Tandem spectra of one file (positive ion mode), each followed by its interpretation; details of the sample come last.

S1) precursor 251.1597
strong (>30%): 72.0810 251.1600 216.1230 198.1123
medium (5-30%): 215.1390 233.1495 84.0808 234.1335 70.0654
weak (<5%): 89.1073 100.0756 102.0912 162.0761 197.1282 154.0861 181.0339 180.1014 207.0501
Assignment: Likely formula C10H22N2O5 ([M+H]+, ion C10H23N2O5+). Likely class: Organooxygen compounds. (p = 0.99). RT 0.2 min.
Assigned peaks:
- 70.0654: C4H8N+
- 72.0810: C4H10N+
- 84.0808: C5H10N+
- 89.1073: C4H13N2+
- 198.1123: C10H16NO3+ (2 H2O + NH3 lost)
- 215.1390: C10H19N2O3+ (2 H2O lost)
- 216.1230: C10H18NO4+ (H2O + NH3 lost)
- 233.1495: C10H21N2O4+ (H2O lost)
- 234.1335: C10H20NO5+ (NH3 lost)
- 251.1600: C10H23N2O5+ (precursor)
Ranked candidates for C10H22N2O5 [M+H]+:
- 5% NCCCCNCC(=O)C(O)C(O)C(O)CO (in silico)
- 4% NCCCCNC1C(O)OC(CO)C(O)C1O (in silico)
- 4% NCCCCNCC1(O)OC(CO)C(O)C1O (in silico)
- 3% NCCCCNC(C=O)C(O)C(O)C(O)CO (in silico)
- 84% none of these

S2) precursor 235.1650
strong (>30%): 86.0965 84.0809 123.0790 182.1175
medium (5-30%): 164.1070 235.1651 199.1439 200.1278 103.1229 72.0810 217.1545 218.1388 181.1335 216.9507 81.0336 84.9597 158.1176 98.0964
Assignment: Likely formula C10H22N2O4 ([M+H]+, ion C10H23N2O4+). Likely class: Organooxygen compounds. (p = 0.96). RT 0.2 min.
Assigned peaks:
- 72.0810: C4H10N+
- 81.0336: C5H5O+
- 84.0809: C5H10N+
- 86.0965: C5H12N+
- 98.0964: C6H12N+
- 103.1229: C5H15N2+
- 158.1176: C8H16NO2+ (C2H7NO2 lost)
- 164.1070: C10H14NO+ (H9NO3 lost)
- 181.1335: C10H17N2O+ (3 H2O lost)
- 182.1175: C10H16NO2+ (2 H2O + NH3 lost)
- 199.1439: C10H19N2O2+ (2 H2O lost)
- 200.1278: C10H18NO3+ (H2O + NH3 lost)
- 217.1545: C10H21N2O3+ (H2O lost)
- 218.1388: C10H20NO4+ (NH3 lost)
- 235.1651: C10H23N2O4+ (precursor)
Ranked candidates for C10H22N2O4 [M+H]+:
- 39% 1-(5-aminopentylamino)-3,4,5-trihydroxypentan-2-one, NCCCCCNCC(=O)C(O)C(O)CO
- 3% NCCCCCNCC1OC(O)C(O)C1O (in silico)
- 58% none of these

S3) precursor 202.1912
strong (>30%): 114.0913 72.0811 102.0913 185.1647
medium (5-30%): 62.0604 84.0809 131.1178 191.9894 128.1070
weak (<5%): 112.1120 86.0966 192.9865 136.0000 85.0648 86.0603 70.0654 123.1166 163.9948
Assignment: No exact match. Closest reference: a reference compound, CCCC(=O)NCCCCNCCCN ([M+H]+ 216.2070), shifted by -14.0157 (-CH2). So [M+H]+ of C10H23N3O. The formula is firmer than the structure. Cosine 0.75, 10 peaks. RT 0.4 min.
Assigned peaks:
- 70.0654: C4H8N+
- 72.0811: C4H10N+
- 84.0809: C5H10N+
- 86.0603: C4H8NO+
- 112.1120: C7H14N+ (C3H10N2O lost)
- 114.0913: C6H12NO+ (C4H12N2 lost)
- 128.1070: C7H14NO+ (C3H10N2 lost)
- 131.1178: C6H15N2O+ (C4H9N lost)
- 185.1647: C10H21N2O+ (NH3 lost)

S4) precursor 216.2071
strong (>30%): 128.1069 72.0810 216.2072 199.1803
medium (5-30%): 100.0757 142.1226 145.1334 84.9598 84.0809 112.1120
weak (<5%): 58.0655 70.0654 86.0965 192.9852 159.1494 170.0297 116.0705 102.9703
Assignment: Likely formula C11H25N3O ([M+H]+, ion C11H26N3O+). Likely class: Carboximidic acids and derivatives. (p = 0.98). RT 0.4 min.
Assigned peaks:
- 58.0655: C3H8N+
- 70.0654: C4H8N+
- 72.0810: C4H10N+
- 84.0809: C5H10N+
- 100.0757: C5H10NO+
- 112.1120: C7H14N+
- 128.1069: C7H14NO+ (C4H12N2 lost)
- 142.1226: C8H16NO+ (C3H10N2 lost)
- 145.1334: C7H17N2O+ (C4H9N lost)
- 199.1803: C11H23N2O+ (NH3 lost)
- 216.2072: C11H26N3O+ (precursor)
Ranked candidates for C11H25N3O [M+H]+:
- 11% CCCC(=O)NCCCNCCCCN (in silico)
- 4% N-[3-(4-aminobutylamino)propyl]-2-methylpropanamide, CC(C)C(=O)NCCCNCCCCN (in silico)
- 85% none of these

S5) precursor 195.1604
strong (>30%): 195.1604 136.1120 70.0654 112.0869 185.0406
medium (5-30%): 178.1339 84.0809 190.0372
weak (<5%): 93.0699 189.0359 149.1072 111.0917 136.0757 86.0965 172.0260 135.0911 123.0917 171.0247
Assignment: Likely formula C10H18N4 ([M+H]+, ion C10H19N4+). (p = 0.72). RT 0.4 min.
Assigned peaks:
- 70.0654: C4H8N+
- 84.0809: C5H10N+
- 93.0699: C7H9+
- 112.0869: C5H10N3+ (C5H9N lost)
- 136.1120: C9H14N+ (CH5N3 lost)
- 178.1339: C10H16N3+ (NH3 lost)
- 195.1604: C10H19N4+ (precursor)

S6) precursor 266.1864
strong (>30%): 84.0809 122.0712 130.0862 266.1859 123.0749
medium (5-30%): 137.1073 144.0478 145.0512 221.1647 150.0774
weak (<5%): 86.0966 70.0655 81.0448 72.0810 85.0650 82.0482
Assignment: Ion formula C14H24N3O2+; adduct and structure open. Likely class: Carboxylic acids and derivatives. (p = 0.93). RT 0.4 min.
Assigned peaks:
- 84.0809: C5H10N+
- 122.0712: C6H8N3+
- 130.0862: C6H12NO2+
- 137.1073: C8H13N2+
- 221.1647: C13H21N2O+ (CH3NO lost)
- 266.1859: C14H24N3O2+ (precursor)

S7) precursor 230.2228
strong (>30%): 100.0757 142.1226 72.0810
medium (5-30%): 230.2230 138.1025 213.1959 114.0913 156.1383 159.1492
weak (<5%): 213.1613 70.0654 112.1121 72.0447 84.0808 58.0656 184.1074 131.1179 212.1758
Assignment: Likely formula C12H27N3O ([M+H]+, ion C12H28N3O+). Likely class: Carboximidic acids and derivatives. (p = 0.96). RT 0.4 min.
Assigned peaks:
- 70.0654: C4H8N+
- 72.0810: C4H10N+
- 100.0757: C5H10NO+
- 114.0913: C6H12NO+
- 142.1226: C8H16NO+ (C4H12N2 lost)
- 156.1383: C9H18NO+ (C3H10N2 lost)
- 159.1492: C8H19N2O+ (C4H9N lost)
- 213.1959: C12H25N2O+ (NH3 lost)
- 230.2230: C12H28N3O+ (precursor)
Ranked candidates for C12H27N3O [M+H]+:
- 11% CCCCC(=O)NCCCNCCCCN (in silico)
- 5% CC(C)CC(=O)NCCCNCCCCN (in silico)
- 84% none of these

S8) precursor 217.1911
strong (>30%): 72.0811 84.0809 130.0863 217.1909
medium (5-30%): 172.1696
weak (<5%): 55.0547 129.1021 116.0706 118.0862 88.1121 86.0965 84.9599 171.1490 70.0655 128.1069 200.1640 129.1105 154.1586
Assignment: Ion formula C11H25N2O2+; adduct and structure open. Likely class: Carboxylic acids and derivatives. (p = 0.96). RT 0.4 min.
Assigned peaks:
- 55.0547: C4H7+
- 72.0811: C4H10N+
- 84.0809: C5H10N+
- 116.0706: C5H10NO2+
- 129.1021: C6H13N2O+ (C5H12O lost)
- 130.0863: C6H12NO2+ (C5H13N lost)
- 172.1696: C10H22NO+ (CH3NO lost)
- 217.1909: C11H25N2O2+ (precursor)

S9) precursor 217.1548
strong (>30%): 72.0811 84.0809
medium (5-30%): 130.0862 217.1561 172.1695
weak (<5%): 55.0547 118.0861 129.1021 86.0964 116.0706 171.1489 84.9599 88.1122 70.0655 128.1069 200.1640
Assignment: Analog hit: ValylIsoleucine | CCC(C)C(NC(=O)C(N)C(C)C)C(=O)O | [M+H]+ | delta -14.0157 | -CH2. That gives C10H20N2O3 ([M+H]+). Treat the relationship as a lead only. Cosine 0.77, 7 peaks. RT 0.4 min.
Assigned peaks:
- 55.0547: C4H7+
- 70.0655: C4H8N+
- 72.0811: C4H10N+
- 84.0809: C5H10N+
- 86.0964: C5H12N+
- 116.0706: C5H10NO2+
- 118.0861: C5H12NO2+ (C5H9NO lost)
- 129.1021: C6H13N2O+ (C4H8O2 lost)
- 171.1489: C9H19N2O+ (CH2O2 lost)
- 217.1561: C10H21N2O3+ (precursor)

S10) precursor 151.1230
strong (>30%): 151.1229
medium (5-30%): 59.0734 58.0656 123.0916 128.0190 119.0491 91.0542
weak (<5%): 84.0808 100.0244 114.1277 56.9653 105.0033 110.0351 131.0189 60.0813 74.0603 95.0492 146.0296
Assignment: Ion formula C9H15N2+; adduct and structure open. (p = 0.93). RT 0.5 min.
Assigned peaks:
- 58.0656: C3H8N+ (C6H7N lost)
- 60.0813: C3H10N+ (C6H5N lost)
- 84.0808: C5H10N+ (C4H5N lost)
- 91.0542: C7H7+ (C2H8N2 lost)
- 123.0916: C7H11N2+ (C2H4 lost)
- 151.1229: C9H15N2+ (precursor)

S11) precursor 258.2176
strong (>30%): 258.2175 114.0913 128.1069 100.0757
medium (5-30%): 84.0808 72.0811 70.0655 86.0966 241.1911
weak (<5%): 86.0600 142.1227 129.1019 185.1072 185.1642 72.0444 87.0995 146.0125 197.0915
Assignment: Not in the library, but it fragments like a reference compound (CCCC(=O)NCCCCNCCCN) offset by +42.0106 = +C2H2O. Likely C13H27N3O2, observed as [M+H]+. The link is tentative. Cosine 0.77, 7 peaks. RT 0.5 min.
Assigned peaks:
- 70.0655: C4H8N+
- 72.0811: C4H10N+
- 84.0808: C5H10N+
- 100.0757: C5H10NO+
- 114.0913: C6H12NO+
- 128.1069: C7H14NO+
- 142.1227: C8H16NO+
- 241.1911: C13H25N2O2+ (NH3 lost)
- 258.2175: C13H28N3O2+ (precursor)

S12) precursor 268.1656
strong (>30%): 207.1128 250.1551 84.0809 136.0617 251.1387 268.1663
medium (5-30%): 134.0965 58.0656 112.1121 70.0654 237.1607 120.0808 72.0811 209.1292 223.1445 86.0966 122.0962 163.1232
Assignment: Ion formula C13H22N3O3+; adduct and structure open. (p = 0.91). RT 0.5 min.
Assigned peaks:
- 58.0656: C3H8N+
- 70.0654: C4H8N+
- 72.0811: C4H10N+
- 84.0809: C5H10N+
- 86.0966: C5H12N+
- 112.1121: C7H14N+
- 120.0808: C8H10N+
- 122.0962: C8H12N+
- 134.0965: C9H12N+
- 163.1232: C10H15N2+
- 207.1128: C11H15N2O2+ (C2H7NO lost)
- 209.1292: C11H17N2O2+ (C2H5NO lost)
- 223.1445: C12H19N2O2+ (CH3NO lost)
- 250.1551: C13H20N3O2+ (H2O lost)
- 251.1387: C13H19N2O3+ (NH3 lost)
- 268.1663: C13H22N3O3+ (precursor)

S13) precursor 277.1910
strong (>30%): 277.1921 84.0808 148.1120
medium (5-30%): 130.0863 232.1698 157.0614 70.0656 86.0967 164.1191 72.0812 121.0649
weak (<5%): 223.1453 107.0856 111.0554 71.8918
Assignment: Ion formula C16H25N2O2+; adduct and structure open. (p = 0.99). RT 0.6 min.
Assigned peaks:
- 70.0656: C4H8N+
- 72.0812: C4H10N+
- 84.0808: C5H10N+
- 86.0967: C5H12N+
- 121.0649: C8H9O+
- 130.0863: C6H12NO2+
- 148.1120: C10H14N+
- 232.1698: C15H22NO+ (CH3NO lost)
- 277.1921: C16H25N2O2+ (precursor)

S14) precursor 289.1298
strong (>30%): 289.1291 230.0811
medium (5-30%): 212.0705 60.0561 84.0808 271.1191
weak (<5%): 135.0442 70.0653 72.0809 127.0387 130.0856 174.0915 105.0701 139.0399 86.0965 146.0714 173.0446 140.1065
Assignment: Ion formula probably C14H17N4O3+. (p = 0.63). RT 0.6 min.
Assigned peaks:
- 70.0653: C4H8N+
- 72.0809: C4H10N+
- 84.0808: C5H10N+
- 127.0387: C6H7O3+
- 130.0856: C6H12NO2+
- 135.0442: C8H7O2+
- 212.0705: C13H10NO2+ (CH7N3O lost)
- 230.0811: C13H12NO3+ (CH5N3 lost)
- 271.1191: C14H15N4O2+ (H2O lost)
- 289.1291: C14H17N4O3+ (precursor)

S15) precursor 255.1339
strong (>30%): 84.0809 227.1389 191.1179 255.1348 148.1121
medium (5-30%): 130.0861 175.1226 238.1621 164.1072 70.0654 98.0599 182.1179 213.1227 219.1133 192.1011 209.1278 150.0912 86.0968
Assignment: Ion formula C12H19N2O4+; adduct and structure open. Likely class: Carboxylic acids and derivatives. (p = 0.99). RT 0.6 min.
Assigned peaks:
- 70.0654: C4H8N+
- 84.0809: C5H10N+
- 86.0968: C5H12N+
- 98.0599: C5H8NO+
- 130.0861: C6H12NO2+
- 148.1121: C10H14N+
- 150.0912: C9H12NO+
- 164.1072: C10H14NO+ (C2H5NO3 lost)
- 175.1226: C11H15N2+ (CH4O4 lost)
- 182.1179: C10H16NO2+ (C2H3NO2 lost)
- 191.1179: C11H15N2O+ (CH2O2 + H2O lost)
- 192.1011: C11H14NO2+ (CH5NO2 lost)
- 209.1278: C11H17N2O2+ (CH2O2 lost)
- 213.1227: C10H17N2O3+ (C2H2O lost)
- 219.1133: C12H15N2O2+ (2 H2O lost)
- 227.1389: C11H19N2O3+ (CO lost)
- 255.1348: C12H19N2O4+ (precursor)
Ranked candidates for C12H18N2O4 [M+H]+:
- 6% Furosine, NC(CCCCNCC(=O)c1ccco1)C(=O)O
- 4% pyrraline, NC(CCCCn1c(C=O)ccc1CO)C(=O)O
- 90% none of these

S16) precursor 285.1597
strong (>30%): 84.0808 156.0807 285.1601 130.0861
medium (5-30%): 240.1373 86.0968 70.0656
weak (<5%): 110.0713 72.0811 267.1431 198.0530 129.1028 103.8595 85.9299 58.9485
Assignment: C17H21N2O2+ fits the precursor and fragments; [M+H]+ of C17H20N2O2. Structure not assigned. RT 0.6 min.
Assigned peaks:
- 70.0656: C4H8N+
- 84.0808: C5H10N+
- 86.0968: C5H12N+
- 130.0861: C6H12NO2+
- 156.0807: C11H10N+
- 240.1373: C16H18NO+ (CH3NO lost)
- 285.1601: C17H21N2O2+ (precursor)

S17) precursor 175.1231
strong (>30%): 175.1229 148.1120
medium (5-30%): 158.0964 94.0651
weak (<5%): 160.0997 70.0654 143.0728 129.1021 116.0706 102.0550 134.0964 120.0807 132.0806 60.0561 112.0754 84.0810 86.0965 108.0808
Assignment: Ion formula C11H15N2+; adduct and structure open. Possibly formed in the source. (p = 0.97) Co-elutes with S15, which gives this ion as a fragment: possibly formed in the source. RT 0.6 min.
Assigned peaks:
- 70.0654: C4H8N+
- 94.0651: C6H8N+ (C5H7N lost)
- 120.0807: C8H10N+ (C3H5N lost)
- 132.0806: C9H10N+ (C2H5N lost)
- 134.0964: C9H12N+ (C2H3N lost)
- 148.1120: C10H14N+ (HCN lost)
- 158.0964: C11H12N+ (NH3 lost)
- 175.1229: C11H15N2+ (precursor)

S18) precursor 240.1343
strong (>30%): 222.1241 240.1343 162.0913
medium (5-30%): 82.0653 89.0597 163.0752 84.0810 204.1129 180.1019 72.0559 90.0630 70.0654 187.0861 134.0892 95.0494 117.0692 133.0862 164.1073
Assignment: Likely formula C11H17N3O3 ([M+H]+, ion C11H18N3O3+). (p = 0.73). RT 0.8 min.
Assigned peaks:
- 70.0654: C4H8N+
- 82.0653: C5H8N+
- 84.0810: C5H10N+
- 95.0494: C6H7O+
- 117.0692: C9H9+
- 162.0913: C10H12NO+ (CH6N2O2 lost)
- 163.0752: C10H11O2+ (CH7N3O lost)
- 164.1073: C10H14NO+ (CH4N2O2 lost)
- 180.1019: C10H14NO2+ (CH4N2O lost)
- 187.0861: C11H11N2O+ (2 H2O + NH3 lost)
- 204.1129: C11H14N3O+ (2 H2O lost)
- 222.1241: C11H16N3O2+ (H2O lost)
- 240.1343: C11H18N3O3+ (precursor)
Ranked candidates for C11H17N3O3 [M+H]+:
- 25% CC12CC3CNC(=N)NC3(C)C(O)(CC1=O)O2
- 11% CC12CC3C4NC(=N)NC3(C)C(O)(CC1O4)O2
- 64% none of these

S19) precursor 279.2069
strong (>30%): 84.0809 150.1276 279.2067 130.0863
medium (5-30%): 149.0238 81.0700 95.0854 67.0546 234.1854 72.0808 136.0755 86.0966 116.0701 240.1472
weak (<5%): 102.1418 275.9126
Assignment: Ion formula C16H27N2O2+; adduct and structure open. Likely class: Carboxylic acids and derivatives. (p = 0.99). RT 0.9 min.
Assigned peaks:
- 67.0546: C5H7+
- 72.0808: C4H10N+
- 81.0700: C6H9+
- 84.0809: C5H10N+
- 86.0966: C5H12N+
- 95.0854: C7H11+
- 116.0701: C5H10NO2+
- 130.0863: C6H12NO2+
- 136.0755: C8H10NO+
- 150.1276: C10H16N+
- 234.1854: C15H24NO+ (CH3NO lost)
- 279.2067: C16H27N2O2+ (precursor)

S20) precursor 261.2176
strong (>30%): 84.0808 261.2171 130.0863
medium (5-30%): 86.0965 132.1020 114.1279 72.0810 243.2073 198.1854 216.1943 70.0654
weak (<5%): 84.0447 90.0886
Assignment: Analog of Lys-C8:0 (CCCCCCCC(=O)NC(CCCCN)C(=O)O); mass difference -12.0000, -C. Formula C13H28N2O3, [M+H]+. The formula is firmer than the structure. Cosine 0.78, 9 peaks. RT 0.9 min.
Assigned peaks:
- 70.0654: C4H8N+
- 72.0810: C4H10N+
- 84.0447: C4H6NO+
- 84.0808: C5H10N+
- 86.0965: C5H12N+
- 114.1279: C7H16N+
- 130.0863: C6H12NO2+
- 198.1854: C12H24NO+ (CH5NO2 lost)
- 243.2073: C13H27N2O2+ (H2O lost)
- 261.2171: C13H29N2O3+ (precursor)

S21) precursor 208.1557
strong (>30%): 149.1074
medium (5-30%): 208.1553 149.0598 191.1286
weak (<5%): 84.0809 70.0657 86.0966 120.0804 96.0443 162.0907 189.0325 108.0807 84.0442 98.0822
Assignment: Likely formula C10H17N5 ([M+H]+, ion C10H18N5+). (p = 0.82). RT 1.0 min.
Assigned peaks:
- 84.0809: C5H10N+
- 149.1074: C9H13N2+ (CH5N3 lost)
- 191.1286: C10H15N4+ (NH3 lost)
- 208.1553: C10H18N5+ (precursor)
Ranked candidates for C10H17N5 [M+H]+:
- 16% 2-[4-(pyridin-2-ylamino)butyl]guanidine, NC(N)=NCCCCNc1ccccn1
- 3% Cc1cc(N)nc(CCCN=C(N)N)c1 (in silico)
- 81% none of these

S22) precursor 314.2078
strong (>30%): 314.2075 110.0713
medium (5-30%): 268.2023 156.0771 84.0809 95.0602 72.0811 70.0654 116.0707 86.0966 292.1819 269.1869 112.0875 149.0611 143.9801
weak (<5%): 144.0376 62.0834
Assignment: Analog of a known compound (CCCCCCCCC(=O)NC(Cc1c[nH]cn1)C(=O)O); mass difference +18.0106, +H2O. That gives C15H28N3O4+. The formula is firmer than the structure. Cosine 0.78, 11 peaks. RT 1.0 min.
Assigned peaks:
- 70.0654: C4H8N+
- 72.0811: C4H10N+
- 84.0809: C5H10N+
- 86.0966: C5H12N+
- 95.0602: C5H7N2+
- 110.0713: C5H8N3+
- 112.0875: C5H10N3+
- 116.0707: C5H10NO2+
- 156.0771: C6H10N3O2+
- 268.2023: C14H26N3O2+ (CH2O2 lost)
- 314.2075: C15H28N3O4+ (precursor)

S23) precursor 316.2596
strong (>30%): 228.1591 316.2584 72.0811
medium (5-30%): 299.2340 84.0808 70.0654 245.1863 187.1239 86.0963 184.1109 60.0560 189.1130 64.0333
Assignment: Likely formula C16H33N3O3 ([M+H]+, ion C16H34N3O3+). (p = 0.94). RT 1.0 min.
Assigned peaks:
- 70.0654: C4H8N+
- 72.0811: C4H10N+
- 84.0808: C5H10N+
- 86.0963: C5H12N+
- 228.1591: C12H22NO3+ (C4H12N2 lost)
- 245.1863: C12H25N2O3+ (C4H9N lost)
- 316.2584: C16H34N3O3+ (precursor)
Ranked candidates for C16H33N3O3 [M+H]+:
- 14% NCCCCNCCCNC(=O)CCCCCCCC(=O)O (in silico)
- 6% NCCCNCCCCNC(=O)CCCCCCCC(=O)O (in silico)
- 80% none of these

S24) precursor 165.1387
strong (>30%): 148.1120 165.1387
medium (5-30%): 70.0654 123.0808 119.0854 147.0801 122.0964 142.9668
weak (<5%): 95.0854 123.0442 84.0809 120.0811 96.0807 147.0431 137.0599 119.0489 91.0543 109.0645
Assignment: Likely formula C10H16N2 ([M+H]+, ion C10H17N2+). (p = 0.72). RT 1.0 min.
Assigned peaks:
- 70.0654: C4H8N+ (C6H9N lost)
- 84.0809: C5H10N+ (C5H7N lost)
- 95.0854: C7H11+ (C3H6N2 lost)
- 96.0807: C6H10N+ (C4H7N lost)
- 119.0854: C9H11+ (CH6N2 lost)
- 120.0811: C8H10N+ (C2H7N lost)
- 122.0964: C8H12N+ (C2H5N lost)
- 148.1120: C10H14N+ (NH3 lost)
- 165.1387: C10H17N2+ (precursor)

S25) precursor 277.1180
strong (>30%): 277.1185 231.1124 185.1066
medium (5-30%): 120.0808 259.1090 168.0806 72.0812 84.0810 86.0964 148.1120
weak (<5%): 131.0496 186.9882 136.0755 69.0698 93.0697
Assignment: Likely formula C14H16N2O4 ([M+H]+, ion C14H17N2O4+). (p = 0.86). RT 1.0 min.
Assigned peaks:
- 69.0698: C5H9+
- 72.0812: C4H10N+
- 84.0810: C5H10N+
- 86.0964: C5H12N+
- 93.0697: C7H9+
- 120.0808: C8H10N+
- 131.0496: C9H7O+
- 136.0755: C8H10NO+
- 148.1120: C10H14N+
- 168.0806: C12H10N+
- 185.1066: C12H13N2+ (C2H4O4 lost)
- 231.1124: C13H15N2O2+ (CH2O2 lost)
- 277.1185: C14H17N2O4+ (precursor)

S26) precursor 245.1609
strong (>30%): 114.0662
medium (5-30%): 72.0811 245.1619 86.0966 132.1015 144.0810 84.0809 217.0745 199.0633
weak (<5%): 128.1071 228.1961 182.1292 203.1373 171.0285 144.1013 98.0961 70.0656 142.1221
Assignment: Likely formula C10H20N4O3 ([M+H]+, ion C10H21N4O3+). Likely class: Carboxylic acids and derivatives. (p = 0.94). RT 1.1 min.
Assigned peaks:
- 72.0811: C4H10N+
- 84.0809: C5H10N+
- 86.0966: C5H12N+
- 114.0662: C4H8N3O+
- 128.1071: C7H14NO+
- 132.1015: C6H14NO2+
- 245.1619: C10H21N4O3+ (precursor)
Ranked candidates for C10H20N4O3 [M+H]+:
- 10% CCC(C)C(NC(=O)CN(C)C(=N)N)C(=O)O
- 10% CC(C)CC(NC(=O)CN(C)C(=N)N)C(=O)O
- 80% none of these

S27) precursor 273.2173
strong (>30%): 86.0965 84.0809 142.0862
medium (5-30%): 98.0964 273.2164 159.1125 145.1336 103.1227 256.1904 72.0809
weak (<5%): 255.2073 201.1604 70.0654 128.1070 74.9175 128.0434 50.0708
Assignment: Likely formula C14H28N2O3 ([M+H]+, ion C14H29N2O3+). (p = 0.88). RT 1.1 min.
Assigned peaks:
- 70.0654: C4H8N+
- 72.0809: C4H10N+
- 84.0809: C5H10N+
- 86.0965: C5H12N+
- 98.0964: C6H12N+
- 103.1227: C5H15N2+
- 142.0862: C7H12NO2+
- 145.1336: C7H17N2O+
- 159.1125: C7H15N2O2+
- 201.1604: C10H21N2O2+ (C4H8O lost)
- 255.2073: C14H27N2O2+ (H2O lost)
- 256.1904: C14H26NO3+ (NH3 lost)
- 273.2164: C14H29N2O3+ (precursor)

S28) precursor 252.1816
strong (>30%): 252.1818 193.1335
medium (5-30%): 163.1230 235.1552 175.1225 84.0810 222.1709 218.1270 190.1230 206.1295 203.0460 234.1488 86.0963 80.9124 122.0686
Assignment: Ion formula probably C12H22N5O+. (p = 0.68). RT 1.1 min.
Assigned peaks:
- 84.0810: C5H10N+
- 86.0963: C5H12N+
- 163.1230: C10H15N2+ (C2H7N3O lost)
- 175.1225: C11H15N2+ (CH7N3O lost)
- 193.1335: C11H17N2O+ (CH5N3 lost)
- 206.1295: C11H16N3O+ (CH6N2 lost)
- 222.1709: C11H20N5+ (CH2O lost)
- 235.1552: C12H19N4O+ (NH3 lost)
- 252.1818: C12H22N5O+ (precursor)
Ranked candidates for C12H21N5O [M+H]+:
- 26% Arglecin, CC(C)Cc1ncc(CCCNC(=N)N)[nH]c1=O
- 13% CC(C)C1C(=O)C(CCCNC(=N)N)=NC=C1N
- 61% none of these

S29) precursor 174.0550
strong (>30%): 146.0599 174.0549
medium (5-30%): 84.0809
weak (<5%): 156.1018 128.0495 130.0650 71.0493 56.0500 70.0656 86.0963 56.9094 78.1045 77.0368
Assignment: Ion formula C10H8NO2+; adduct and structure open. (p = 0.99). RT 1.1 min.
Assigned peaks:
- 146.0599: C9H8NO+ (CO lost)
- 174.0549: C10H8NO2+ (precursor)

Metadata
Source given for the study: environmental samples
MS platform: Q Exactive
Sample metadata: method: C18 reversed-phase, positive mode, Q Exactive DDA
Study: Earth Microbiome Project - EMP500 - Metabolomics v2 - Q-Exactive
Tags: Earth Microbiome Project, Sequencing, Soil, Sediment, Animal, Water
